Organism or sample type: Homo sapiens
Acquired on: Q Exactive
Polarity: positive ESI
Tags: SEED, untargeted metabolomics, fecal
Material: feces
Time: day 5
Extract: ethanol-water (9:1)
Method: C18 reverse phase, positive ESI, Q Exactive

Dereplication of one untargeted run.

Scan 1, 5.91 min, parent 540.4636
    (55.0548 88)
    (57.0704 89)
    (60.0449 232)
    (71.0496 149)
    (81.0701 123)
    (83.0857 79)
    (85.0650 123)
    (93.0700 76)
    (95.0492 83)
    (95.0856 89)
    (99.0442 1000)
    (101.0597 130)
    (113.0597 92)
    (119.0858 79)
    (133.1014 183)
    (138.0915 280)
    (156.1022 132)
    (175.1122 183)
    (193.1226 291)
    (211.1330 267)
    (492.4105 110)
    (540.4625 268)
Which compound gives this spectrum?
Best ion formula, uncertain: C32H62NO5+. Another ion of the same compound would help confirm this. Confidence 0.66.
Assigned peaks: 540.4625 = C32H62NO5+ (precursor); 211.1330 = C12H19O3+; 193.1226 = C12H17O2+; 175.1122 = C12H15O+; 156.1022 = C8H14NO2+; 133.1014 = C10H13+; 119.0858 = C9H11+; 113.0597 = C6H9O2+; 101.0597 = C5H9O2+; 99.0442 = C5H7O2+; 95.0856 = C7H11+; 95.0492 = C6H7O+; 93.0700 = C7H9+; 85.0650 = C5H9O+; 83.0857 = C6H11+; 81.0701 = C6H9+; 71.0496 = C4H7O+; 57.0704 = C4H9+; 55.0548 = C4H7+

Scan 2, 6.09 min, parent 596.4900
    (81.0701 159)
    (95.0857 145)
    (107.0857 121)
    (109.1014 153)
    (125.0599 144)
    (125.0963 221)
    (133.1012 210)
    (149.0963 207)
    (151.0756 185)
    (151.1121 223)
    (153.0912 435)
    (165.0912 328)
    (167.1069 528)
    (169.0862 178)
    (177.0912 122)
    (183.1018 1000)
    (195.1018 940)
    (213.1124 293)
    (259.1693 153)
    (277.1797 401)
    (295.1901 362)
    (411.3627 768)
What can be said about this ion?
Likely formula C35H62O6 ([M+NH4]+, ion C35H66NO6+). Confidence 0.94.
Assigned peaks: 295.1901 = C17H27O4+; 277.1797 = C17H25O3+; 259.1693 = C17H23O2+; 213.1124 = C11H17O4+; 195.1018 = C11H15O3+; 183.1018 = C10H15O3+; 177.0912 = C11H13O2+; 169.0862 = C9H13O3+; 167.1069 = C10H15O2+; 165.0912 = C10H13O2+; 153.0912 = C9H13O2+; 151.1121 = C10H15O+; 151.0756 = C9H11O2+; 149.0963 = C10H13O+; 133.1012 = C10H13+; 125.0963 = C8H13O+; 125.0599 = C7H9O2+; 109.1014 = C8H13+; 107.0857 = C8H11+; 95.0857 = C7H11+; 81.0701 = C6H9+

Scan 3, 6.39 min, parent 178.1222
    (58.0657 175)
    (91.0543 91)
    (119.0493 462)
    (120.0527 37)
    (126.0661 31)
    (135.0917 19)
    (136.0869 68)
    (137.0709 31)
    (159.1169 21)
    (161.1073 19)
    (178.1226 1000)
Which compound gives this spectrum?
Ion formula C11H16NO+; adduct and structure open. Confidence 1.00.
Assigned peaks: 178.1226 = C11H16NO+ (precursor); 119.0493 = C8H7O+ loss of C3H9N; 91.0543 = C7H7+ loss of C4H9NO; 58.0657 = C3H8N+
Ranked candidates for C11H16NO [M]+: (2-formylphenyl)methyl-trimethylazanium, C[N+](C)(C)Cc1ccccc1C=O 8%; (3-formylphenyl)methyl-trimethylazanium, C[N+](C)(C)Cc1cccc(C=O)c1 5%; not listed 87%
